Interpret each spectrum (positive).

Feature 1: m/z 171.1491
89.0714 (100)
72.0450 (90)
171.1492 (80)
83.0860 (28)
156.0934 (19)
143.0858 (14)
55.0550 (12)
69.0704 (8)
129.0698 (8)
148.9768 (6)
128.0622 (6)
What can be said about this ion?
C9H19N2O+; most likely C9H18N2O as [M+H]+. No structure assigned. Elutes at 6.0 min.
Candidates for C9H18N2O [M+H]+, with the chance of each: 3-Cyclohexyl-1,1-dimethylurea, CN(C)C(=O)NC1CCCCC1: 0.37; not listed: 0.63
Assigned peaks: 171.1492: precursor; 89.0714: C3H9N2O+; 83.0860: C6H11+; 72.0450: C3H6NO+; 69.0704: C5H9+; 55.0550: C4H7+

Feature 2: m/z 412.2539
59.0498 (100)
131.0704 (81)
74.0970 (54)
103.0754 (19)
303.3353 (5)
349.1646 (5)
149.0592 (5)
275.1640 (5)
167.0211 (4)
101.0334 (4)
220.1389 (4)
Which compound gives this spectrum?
The ion is C18H38NO9+. Elutes at 6.1 min.
Assigned peaks: 149.0592: C9H9O2+; 131.0704: C6H11O3+; 103.0754: C5H11O2+; 59.0498: C3H7O+

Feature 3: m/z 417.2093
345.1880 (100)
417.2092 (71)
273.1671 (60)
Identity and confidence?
C18H34NaO9+; most likely C18H34O9 as [M+Na]+. No structure assigned. Class: Carboxylic acids and derivatives. Elutes at 6.1 min.
Candidates for C18H34O9 [M+Na]+, with the chance of each: O=C(O)CCOCCCOCCCOCCCOCCCOCCC(=O)O (in silico): 0.15; C=CCOCCOCCOCCOCCOCCOCCOCCC(=O)O: 0.08; not listed: 0.77
Assigned peaks: 417.2092: precursor; 345.1880: C15H30NaO7+; 273.1671: C12H26NaO5+

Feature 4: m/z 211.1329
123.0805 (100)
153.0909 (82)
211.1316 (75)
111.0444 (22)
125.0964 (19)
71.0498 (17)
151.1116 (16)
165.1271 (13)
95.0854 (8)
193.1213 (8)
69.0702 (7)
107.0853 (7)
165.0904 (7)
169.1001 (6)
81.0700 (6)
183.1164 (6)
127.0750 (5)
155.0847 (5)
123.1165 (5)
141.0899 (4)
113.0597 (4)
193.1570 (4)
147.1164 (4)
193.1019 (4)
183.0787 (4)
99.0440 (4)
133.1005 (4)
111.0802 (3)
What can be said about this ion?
The ion is C12H19O3+. Elutes at 6.1 min.
Assigned peaks: 211.1316: precursor; 165.1271: C11H17O+; 165.0904: C10H13O2+; 153.0909: C9H13O2+; 151.1116: C10H15O+; 127.0750: C7H11O2+; 125.0964: C8H13O+; 123.1165: C9H15+; 123.0805: C8H11O+; 113.0597: C6H9O2+; 111.0444: C6H7O2+; 107.0853: C8H11+; 95.0854: C7H11+; 81.0700: C6H9+; 71.0498: C4H7O+; 69.0702: C5H9+

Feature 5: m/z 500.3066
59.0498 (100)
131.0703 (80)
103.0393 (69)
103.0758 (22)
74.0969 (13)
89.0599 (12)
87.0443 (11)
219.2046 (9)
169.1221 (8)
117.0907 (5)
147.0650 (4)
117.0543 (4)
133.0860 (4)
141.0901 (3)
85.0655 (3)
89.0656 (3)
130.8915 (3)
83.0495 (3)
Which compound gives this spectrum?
C22H46NO11+; most likely C22H42O11 as [M+NH4]+. No structure assigned. Class: Carboxylic acids and derivatives. Elutes at 6.1 min.
Assigned peaks: 169.1221: C10H17O2+; 147.0650: C6H11O4+; 131.0703: C6H11O3+; 117.0907: C6H13O2+; 117.0543: C5H9O3+; 103.0758: C5H11O2+; 103.0393: C4H7O3+; 89.0599: C4H9O2+; 87.0443: C4H7O2+; 59.0498: C3H7O+

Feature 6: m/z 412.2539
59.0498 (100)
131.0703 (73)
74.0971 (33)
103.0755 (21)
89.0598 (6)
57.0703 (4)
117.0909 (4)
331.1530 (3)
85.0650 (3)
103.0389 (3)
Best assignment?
The ion is C18H38NO9+. Elutes at 6.2 min.
Assigned peaks: 131.0703: C6H11O3+; 117.0909: C6H13O2+; 103.0755: C5H11O2+; 89.0598: C4H9O2+; 59.0498: C3H7O+; 57.0703: C4H9+

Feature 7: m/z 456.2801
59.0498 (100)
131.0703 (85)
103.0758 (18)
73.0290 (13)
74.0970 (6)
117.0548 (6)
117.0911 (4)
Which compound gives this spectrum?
C20H42NO10+; most likely C20H38O10 as [M+NH4]+. No structure assigned. Elutes at 6.2 min.
Assigned peaks: 131.0703: C6H11O3+; 117.0548: C5H9O3+; 103.0758: C5H11O2+; 73.0290: C3H5O2+; 59.0498: C3H7O+

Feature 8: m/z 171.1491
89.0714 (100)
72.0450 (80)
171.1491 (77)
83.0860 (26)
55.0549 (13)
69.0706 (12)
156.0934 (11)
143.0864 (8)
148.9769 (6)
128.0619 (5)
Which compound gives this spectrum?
C9H19N2O+; most likely C9H18N2O as [M+H]+. No structure assigned. Elutes at 6.2 min.
Candidates for C9H18N2O [M+H]+, with the chance of each: 3-Cyclohexyl-1,1-dimethylurea, CN(C)C(=O)NC1CCCCC1: 0.37; not listed: 0.63
Assigned peaks: 171.1491: precursor; 89.0714: C3H9N2O+; 83.0860: C6H11+; 72.0450: C3H6NO+; 69.0706: C5H9+; 55.0549: C4H7+

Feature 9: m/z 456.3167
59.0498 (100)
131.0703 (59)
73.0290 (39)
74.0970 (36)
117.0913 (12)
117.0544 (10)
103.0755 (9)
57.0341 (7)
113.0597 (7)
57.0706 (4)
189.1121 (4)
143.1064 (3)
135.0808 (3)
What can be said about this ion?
The ion is C21H46NO9+. Elutes at 6.2 min.
Assigned peaks: 131.0703: C6H11O3+; 117.0913: C6H13O2+; 117.0544: C5H9O3+; 113.0597: C6H9O2+; 103.0755: C5H11O2+; 73.0290: C3H5O2+; 59.0498: C3H7O+; 57.0706: C4H9+; 57.0341: C3H5O+

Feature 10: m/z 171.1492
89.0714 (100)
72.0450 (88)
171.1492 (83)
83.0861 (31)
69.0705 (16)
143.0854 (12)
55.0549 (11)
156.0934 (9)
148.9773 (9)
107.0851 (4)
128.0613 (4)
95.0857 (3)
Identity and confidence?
C9H19N2O+; most likely C9H18N2O as [M+H]+. No structure assigned. Elutes at 6.3 min.
Candidates for C9H18N2O [M+H]+, with the chance of each: 3-Cyclohexyl-1,1-dimethylurea, CN(C)C(=O)NC1CCCCC1: 0.37; not listed: 0.63
Assigned peaks: 171.1492: precursor; 89.0714: C3H9N2O+; 83.0861: C6H11+; 72.0450: C3H6NO+; 69.0705: C5H9+; 55.0549: C4H7+

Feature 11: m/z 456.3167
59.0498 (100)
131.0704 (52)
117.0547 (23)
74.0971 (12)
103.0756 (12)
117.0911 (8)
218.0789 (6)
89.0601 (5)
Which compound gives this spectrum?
C21H46NO9+; most likely C21H42O9 as [M+NH4]+. No structure assigned. Elutes at 6.3 min.
Candidates for C21H42O9 [M+NH4]+, with the chance of each: CC(O)COC(C)COC(C)COC(C)COC(C)COC(C)COC(C)C(=O)O (in silico): 0.06; CC(O)COC(C)COC(C)COC(C)COC(C)COC(C)COCCC(=O)O: 0.04; not listed: 0.90
Assigned peaks: 131.0704: C6H11O3+; 117.0911: C6H13O2+; 117.0547: C5H9O3+; 103.0756: C5H11O2+; 89.0601: C4H9O2+; 59.0498: C3H7O+

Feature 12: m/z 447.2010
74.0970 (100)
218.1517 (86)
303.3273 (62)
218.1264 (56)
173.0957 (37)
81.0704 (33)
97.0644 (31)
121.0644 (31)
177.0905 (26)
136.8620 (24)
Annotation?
Not annotated. Elutes at 6.4 min.

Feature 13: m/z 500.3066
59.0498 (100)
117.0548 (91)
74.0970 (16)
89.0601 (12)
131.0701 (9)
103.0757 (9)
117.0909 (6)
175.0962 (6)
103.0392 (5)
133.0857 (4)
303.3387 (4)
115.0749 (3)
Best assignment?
C22H46NO11+; most likely C22H42O11 as [M+NH4]+. No structure assigned. Elutes at 6.4 min.
Assigned peaks: 175.0962: C8H15O4+; 133.0857: C6H13O3+; 131.0701: C6H11O3+; 117.0909: C6H13O2+; 117.0548: C5H9O3+; 103.0757: C5H11O2+; 103.0392: C4H7O3+; 89.0601: C4H9O2+; 59.0498: C3H7O+

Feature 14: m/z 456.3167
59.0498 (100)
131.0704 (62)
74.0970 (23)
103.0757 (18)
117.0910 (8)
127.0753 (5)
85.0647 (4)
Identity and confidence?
The ion is C21H46NO9+. Elutes at 6.5 min.
Assigned peaks: 131.0704: C6H11O3+; 127.0753: C7H11O2+; 117.0910: C6H13O2+; 103.0757: C5H11O2+; 59.0498: C3H7O+

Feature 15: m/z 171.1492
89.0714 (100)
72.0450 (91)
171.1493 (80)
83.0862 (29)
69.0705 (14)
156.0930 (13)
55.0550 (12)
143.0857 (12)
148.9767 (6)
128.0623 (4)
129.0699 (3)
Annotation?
C9H19N2O+; most likely C9H18N2O as [M+H]+. No structure assigned. Elutes at 6.5 min.
Candidates for C9H18N2O [M+H]+, with the chance of each: 3-Cyclohexyl-1,1-dimethylurea, CN(C)C(=O)NC1CCCCC1: 0.37; not listed: 0.63
Assigned peaks: 171.1493: precursor; 89.0714: C3H9N2O+; 83.0862: C6H11+; 72.0450: C3H6NO+; 69.0705: C5H9+; 55.0550: C4H7+

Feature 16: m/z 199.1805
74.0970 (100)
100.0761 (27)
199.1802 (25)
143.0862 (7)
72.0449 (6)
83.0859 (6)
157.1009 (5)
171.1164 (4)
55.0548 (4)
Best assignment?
C11H23N2O+; most likely C11H22N2O as [M+H]+. No structure assigned. Class: Organic carbonic acids and derivatives. Elutes at 6.8 min.
Candidates for C11H22N2O [M+H]+, with the chance of each: 3-cyclohexyl-1,1-diethylurea, CCN(CC)C(=O)NC1CCCCC1: 0.20; not listed: 0.80
Assigned peaks: 199.1802: precursor; 100.0761: C5H10NO+; 83.0859: C6H11+; 74.0970: C4H12N+; 72.0449: C3H6NO+

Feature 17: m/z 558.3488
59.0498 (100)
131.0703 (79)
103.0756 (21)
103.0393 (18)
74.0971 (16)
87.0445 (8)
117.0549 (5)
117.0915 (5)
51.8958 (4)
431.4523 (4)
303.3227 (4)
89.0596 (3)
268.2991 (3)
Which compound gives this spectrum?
C25H52NO12+; most likely C25H48O12 as [M+NH4]+. No structure assigned. Class: Carboxylic acids and derivatives. Elutes at 6.8 min.
Candidates for C25H48O12 [M+NH4]+, with the chance of each: CCOC(=O)CCOCCOCCOCCOCCOCCOCCOCCOCC(=O)OC(C)(C)C: 0.06; CCOC(=O)COCCOCCOCCOCCOCCOCCOCCOCCC(=O)OC(C)(C)C (in silico): 0.05; not listed: 0.89
Assigned peaks: 131.0703: C6H11O3+; 117.0915: C6H13O2+; 117.0549: C5H9O3+; 103.0756: C5H11O2+; 103.0393: C4H7O3+; 87.0445: C4H7O2+; 59.0498: C3H7O+

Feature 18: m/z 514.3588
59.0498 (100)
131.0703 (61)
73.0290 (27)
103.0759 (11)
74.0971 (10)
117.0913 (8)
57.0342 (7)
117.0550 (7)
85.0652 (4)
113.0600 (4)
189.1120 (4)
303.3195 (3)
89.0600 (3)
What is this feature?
C24H52NO10+; most likely C24H48O10 as [M+NH4]+. No structure assigned. Elutes at 6.9 min.
Candidates for C24H48O10 [M+NH4]+, with the chance of each: CC(O)COC(C)COC(C)COC(C)COC(C)COC(C)COC(C)COC(C)C(=O)O (in silico): 0.16; CC(O)COC(C)COC(C)COC(C)C(=O)OC(C)COC(C)COC(C)COC(C)CO: 0.08; CC(O)COC(C)COC(C)COC(C)COC(C)COC(C)COC(C)COCCC(=O)O: 0.04; not listed: 0.72
Assigned peaks: 131.0703: C6H11O3+; 117.0913: C6H13O2+; 117.0550: C5H9O3+; 103.0759: C5H11O2+; 85.0652: C5H9O+; 73.0290: C3H5O2+; 59.0498: C3H7O+; 57.0342: C3H5O+

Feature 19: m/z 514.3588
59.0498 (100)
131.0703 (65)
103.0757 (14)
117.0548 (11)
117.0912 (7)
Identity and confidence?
C24H52NO10+; most likely C24H48O10 as [M+NH4]+. No structure assigned. Elutes at 7.1 min.
Candidates for C24H48O10 [M+NH4]+, with the chance of each: CC(O)COC(C)COC(C)COC(C)COC(C)COC(C)COC(C)COC(C)C(=O)O (in silico): 0.16; CC(O)COC(C)COC(C)COC(C)C(=O)OC(C)COC(C)COC(C)COC(C)CO: 0.08; CC(O)COC(C)COC(C)COC(C)COC(C)COC(C)COC(C)COCCC(=O)O: 0.04; not listed: 0.72
Assigned peaks: 131.0703: C6H11O3+; 117.0912: C6H13O2+; 117.0548: C5H9O3+; 103.0757: C5H11O2+; 59.0498: C3H7O+

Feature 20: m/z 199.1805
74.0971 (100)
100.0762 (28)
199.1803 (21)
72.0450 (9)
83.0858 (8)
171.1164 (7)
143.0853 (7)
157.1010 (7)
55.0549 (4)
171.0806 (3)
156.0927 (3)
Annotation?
C11H23N2O+; most likely C11H22N2O as [M+H]+. No structure assigned. Class: Organic carbonic acids and derivatives. Elutes at 7.2 min.
Candidates for C11H22N2O [M+H]+, with the chance of each: 3-cyclohexyl-1,1-diethylurea, CCN(CC)C(=O)NC1CCCCC1: 0.20; not listed: 0.80
Assigned peaks: 199.1803: precursor; 100.0762: C5H10NO+; 83.0858: C6H11+; 74.0971: C4H12N+; 72.0450: C3H6NO+; 55.0549: C4H7+

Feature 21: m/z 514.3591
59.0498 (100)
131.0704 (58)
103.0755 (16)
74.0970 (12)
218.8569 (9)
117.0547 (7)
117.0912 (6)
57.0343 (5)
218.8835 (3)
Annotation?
C24H52NO10+; most likely C24H48O10 as [M+NH4]+. No structure assigned. Elutes at 7.2 min.
Candidates for C24H48O10 [M+NH4]+, with the chance of each: CC(O)COC(C)COC(C)COC(C)COC(C)COC(C)COC(C)COC(C)C(=O)O (in silico): 0.16; CC(O)COC(C)COC(C)COC(C)C(=O)OC(C)COC(C)COC(C)COC(C)CO: 0.08; CC(O)COC(C)COC(C)COC(C)COC(C)COC(C)COC(C)COCCC(=O)O: 0.04; not listed: 0.72
Assigned peaks: 131.0704: C6H11O3+; 117.0912: C6H13O2+; 117.0547: C5H9O3+; 103.0755: C5H11O2+; 59.0498: C3H7O+; 57.0343: C3H5O+

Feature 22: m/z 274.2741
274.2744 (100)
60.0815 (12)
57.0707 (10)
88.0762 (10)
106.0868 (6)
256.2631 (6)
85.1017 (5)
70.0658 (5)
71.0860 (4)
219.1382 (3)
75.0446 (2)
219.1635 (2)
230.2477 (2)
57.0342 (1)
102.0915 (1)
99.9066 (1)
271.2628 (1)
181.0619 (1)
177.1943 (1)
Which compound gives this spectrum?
The ion is C16H36NO2+. Elutes at 7.2 min.
Assigned peaks: 274.2744: precursor; 256.2631: C16H34NO+; 230.2477: C14H32NO+; 106.0868: C4H12NO2+; 102.0915: C5H12NO+; 88.0762: C4H10NO+; 85.1017: C6H13+; 75.0446: C3H7O2+; 71.0860: C5H11+; 70.0658: C4H8N+; 60.0815: C3H10N+; 57.0707: C4H9+; 57.0342: C3H5O+

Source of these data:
Source given for the study: environmental samples
MS platform: Q Exactive HF
Preparation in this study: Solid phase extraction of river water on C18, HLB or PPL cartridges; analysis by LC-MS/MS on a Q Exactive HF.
Extract: C18 solid phase extraction
Material: river water dissolved organic matter
Data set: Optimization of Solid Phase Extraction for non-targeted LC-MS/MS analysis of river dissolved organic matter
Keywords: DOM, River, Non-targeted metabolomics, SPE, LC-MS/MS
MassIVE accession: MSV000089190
